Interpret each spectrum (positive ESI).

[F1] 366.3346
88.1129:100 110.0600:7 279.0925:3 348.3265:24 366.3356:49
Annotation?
Ion formula C23H44NO2+; adduct and structure open. Elutes at 4.1 min.
Assigned peaks: m/z 366.3356 C23H44NO2+ (precursor); m/z 348.3265 C23H42NO+ loss of H2O; m/z 110.0600 C6H8NO+; m/z 88.1129 C5H14N+
Structure candidates for C23H43NO2 [M+H]+, most likely first: N-pentyl-11-[(2S,3R)-3-pentyloxiran-2-yl]undec-9-enamide, CCCCCNC(=O)CCCCCCCC=CCC1OC1CCCCC (25%); not listed (75%)

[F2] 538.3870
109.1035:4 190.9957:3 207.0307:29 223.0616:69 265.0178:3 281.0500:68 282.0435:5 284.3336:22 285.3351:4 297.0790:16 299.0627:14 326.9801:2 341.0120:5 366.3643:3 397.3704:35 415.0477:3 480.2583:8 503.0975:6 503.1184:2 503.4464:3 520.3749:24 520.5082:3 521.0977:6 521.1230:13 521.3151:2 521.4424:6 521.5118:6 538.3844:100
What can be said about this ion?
LPE 22:0, C27H56NO7P, [M+H]+; lysophosphatidylethanolamine by its class-specific fragments. The spectrum gives chain length, not branching or attachment site. Elutes at 4.4 min.
Assigned peaks: m/z 538.3844 C27H57NO7P+ (precursor); m/z 520.3749 C27H55NO6P+ loss of H2O; m/z 397.3704 C25H49O3+

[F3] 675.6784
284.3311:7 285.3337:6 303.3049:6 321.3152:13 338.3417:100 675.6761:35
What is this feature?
Ion formula C44H87N2O2+; adduct and structure open. Class: Fatty Acyls. Elutes at 4.5 min.
Assigned peaks: m/z 675.6761 C44H87N2O2+ (precursor); m/z 338.3417 C22H44NO+; m/z 321.3152 C22H41O+; m/z 303.3049 C22H39+; m/z 284.3311 C19H42N+

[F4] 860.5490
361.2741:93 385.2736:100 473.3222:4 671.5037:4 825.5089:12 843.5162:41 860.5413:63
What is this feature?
Tentative composition C48H79NO10P+. Elutes at 4.6 min.
Assigned peaks: m/z 860.5413 C48H79NO10P+ (precursor); m/z 843.5162 C48H76O10P+ loss of NH3; m/z 825.5089 C48H74O9P+ loss of H2O + NH3; m/z 361.2741 C23H37O3+

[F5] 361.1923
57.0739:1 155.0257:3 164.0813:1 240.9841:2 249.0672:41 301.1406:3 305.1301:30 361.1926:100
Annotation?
Likely formula C21H29O3P ([M+H]+, ion C21H30O3P+). Class: Benzene and substituted derivatives. Elutes at 4.6 min.
Assigned peaks: m/z 361.1926 C21H30O3P+ (precursor); m/z 305.1301 C17H22O3P+ loss of C4H8; m/z 249.0672 C13H14O3P+

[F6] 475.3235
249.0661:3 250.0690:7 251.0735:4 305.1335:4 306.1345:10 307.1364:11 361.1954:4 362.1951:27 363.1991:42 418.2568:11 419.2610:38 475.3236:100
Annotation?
Not annotated. Elutes at 4.6 min.

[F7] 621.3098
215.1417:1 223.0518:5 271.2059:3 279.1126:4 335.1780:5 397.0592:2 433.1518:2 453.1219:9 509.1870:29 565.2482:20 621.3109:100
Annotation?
Likely formula C33H50O7P2 ([M+H]+, ion C33H51O7P2+). Class: Benzene and substituted derivatives. Elutes at 4.7 min.
Assigned peaks: m/z 621.3109 C33H51O7P2+ (precursor); m/z 565.2482 C29H43O7P2+ loss of C4H8; m/z 509.1870 C25H35O7P2+; m/z 453.1219 C21H27O7P2+; m/z 433.1518 C19H31O7P2+; m/z 397.0592 C17H19O7P2+; m/z 271.2059 C19H27O+; m/z 223.0518 C11H12O3P+; m/z 215.1417 C15H19O+
Structure candidates for C33H50O7P2 [M+H]+, most likely first: CC(C)(C)c1ccc(OP2OCC3(CO2)COP(=O)(Oc2ccc(C(C)(C)C)cc2C(C)(C)C)OC3)c(C(C)(C)C)c1 (30%); CC(C)(C)c1ccc(OP2(=O)OCC3(CO2)COP(=O)(c2ccc(C(C)(C)C)cc2C(C)(C)C)OC3)c(C(C)(C)C)c1 (in silico) (4%); not listed (66%)

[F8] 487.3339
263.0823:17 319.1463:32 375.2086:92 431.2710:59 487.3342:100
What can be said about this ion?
Likely formula C30H47O3P ([M+H]+, ion C30H48O3P+). Class: Benzene and substituted derivatives. Elutes at 4.9 min.
Assigned peaks: m/z 487.3342 C30H48O3P+ (precursor); m/z 431.2710 C26H40O3P+ loss of C4H8; m/z 375.2086 C22H32O3P+; m/z 319.1463 C18H24O3P+; m/z 263.0823 C14H16O3P+
Structure candidates for C30H47O3P [M+H]+, most likely first: CCP(=O)(Oc1ccc(C(C)(C)C)cc1C(C)(C)C)Oc1ccc(C(C)(C)C)cc1C(C)(C)C (in silico) (8%); bis(2,4-ditert-butyl-6-methylphenyl) hydrogen phosphite, Cc1cc(C(C)(C)C)cc(C(C)(C)C)c1OP(O)Oc1c(C)cc(C(C)(C)C)cc1C(C)(C)C (6%); bis(2,4-ditert-butylphenyl) ethyl phosphite, CCOP(Oc1ccc(C(C)(C)C)cc1C(C)(C)C)Oc1ccc(C(C)(C)C)cc1C(C)(C)C (4%); bis(2,6-ditert-butyl-4-methylphenyl) hydrogen phosphite, Cc1cc(C(C)(C)C)c(OP(O)Oc2c(C(C)(C)C)cc(C)cc2C(C)(C)C)c(C(C)(C)C)c1 (4%); not listed (78%)

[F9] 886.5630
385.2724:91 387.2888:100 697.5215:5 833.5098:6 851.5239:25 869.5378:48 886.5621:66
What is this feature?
Likely formula C50H77O10P ([M+NH4]+, ion C50H81NO10P+). Class: Glycerophospholipids. Elutes at 5.0 min.
Assigned peaks: m/z 886.5621 C50H81NO10P+ (precursor); m/z 869.5378 C50H78O10P+ loss of NH3; m/z 851.5239 C50H76O9P+ loss of H2O + NH3; m/z 833.5098 C50H74O8P+ loss of 2 H2O + NH3; m/z 387.2888 C25H39O3+

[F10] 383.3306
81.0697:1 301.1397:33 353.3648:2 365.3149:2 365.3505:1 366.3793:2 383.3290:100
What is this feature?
Unknown. Elutes at 5.0 min.

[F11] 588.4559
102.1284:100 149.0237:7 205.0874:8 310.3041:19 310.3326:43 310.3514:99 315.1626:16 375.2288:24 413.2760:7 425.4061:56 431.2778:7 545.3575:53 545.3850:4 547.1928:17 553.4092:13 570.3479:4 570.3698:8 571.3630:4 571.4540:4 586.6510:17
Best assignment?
No confident match or formula. Elutes at 5.1 min.

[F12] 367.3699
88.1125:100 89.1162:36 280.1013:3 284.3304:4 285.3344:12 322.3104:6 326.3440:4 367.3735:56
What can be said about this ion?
Unknown. Elutes at 5.1 min.

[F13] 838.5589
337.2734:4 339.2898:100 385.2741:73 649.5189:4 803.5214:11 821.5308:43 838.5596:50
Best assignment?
Tentative composition C46H81NO10P+. Elutes at 5.1 min.
Assigned peaks: m/z 838.5596 C46H81NO10P+ (precursor); m/z 821.5308 C46H78O10P+ loss of NH3; m/z 803.5214 C46H76O9P+ loss of H2O + NH3; m/z 385.2741 C25H37O3+; m/z 339.2898 C21H39O3+

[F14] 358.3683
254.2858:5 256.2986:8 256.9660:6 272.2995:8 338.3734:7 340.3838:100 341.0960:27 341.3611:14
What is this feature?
Not annotated. Elutes at 5.2 min.

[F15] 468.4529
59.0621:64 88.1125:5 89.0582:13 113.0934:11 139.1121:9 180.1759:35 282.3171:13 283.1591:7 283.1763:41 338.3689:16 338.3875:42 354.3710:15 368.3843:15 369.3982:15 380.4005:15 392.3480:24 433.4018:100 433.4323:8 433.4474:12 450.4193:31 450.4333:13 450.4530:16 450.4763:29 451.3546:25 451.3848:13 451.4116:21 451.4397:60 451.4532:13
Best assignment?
Unassigned. Elutes at 5.2 min.

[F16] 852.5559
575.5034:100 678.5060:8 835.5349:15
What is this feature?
Lipid: PI 34:2 (C43H79O13P, [M+NH4]+). Elutes at 5.2 min.
Assigned peaks: m/z 835.5349 C43H80O13P+ loss of NH3; m/z 678.5060 C36H73NO8P+; m/z 575.5034 C37H67O4+

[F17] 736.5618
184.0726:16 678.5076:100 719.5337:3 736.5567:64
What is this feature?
Unassigned. Elutes at 5.3 min.

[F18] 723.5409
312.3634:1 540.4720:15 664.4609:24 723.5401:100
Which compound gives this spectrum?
Likely formula C39H77N2O6P ([M+Na]+, ion C39H77N2NaO6P+). Elutes at 5.3 min.
Assigned peaks: m/z 723.5401 C39H77N2NaO6P+ (precursor); m/z 664.4609 C36H68NNaO6P+ loss of C3H9N; m/z 312.3634 C21H46N+

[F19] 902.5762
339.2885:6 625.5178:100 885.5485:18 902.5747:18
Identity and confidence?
Likely formula C47H81O13P ([M+NH4]+, ion C47H85NO13P+). Class: Glycerophospholipids. Elutes at 5.4 min.
Assigned peaks: m/z 902.5747 C47H85NO13P+ (precursor); m/z 885.5485 C47H82O13P+ loss of NH3; m/z 339.2885 C21H39O3+

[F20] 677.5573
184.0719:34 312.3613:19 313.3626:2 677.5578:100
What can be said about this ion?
SM 32:0;O2, C37H77N2O6P, [M+H]+; sphingomyelin by its class-specific fragments. Elutes at 5.4 min.
Assigned peaks: m/z 677.5578 C37H78N2O6P+ (precursor); m/z 312.3613 C21H46N+; m/z 184.0719 C5H15NO4P+

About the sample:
Organism or sample type: Mus musculus
Run details: strain: C57BL/6; treatment: high-fat diet plus streptozotocin, diet reversed to control; time: 24 weeks of age; material: dorsal root ganglia
Dataset: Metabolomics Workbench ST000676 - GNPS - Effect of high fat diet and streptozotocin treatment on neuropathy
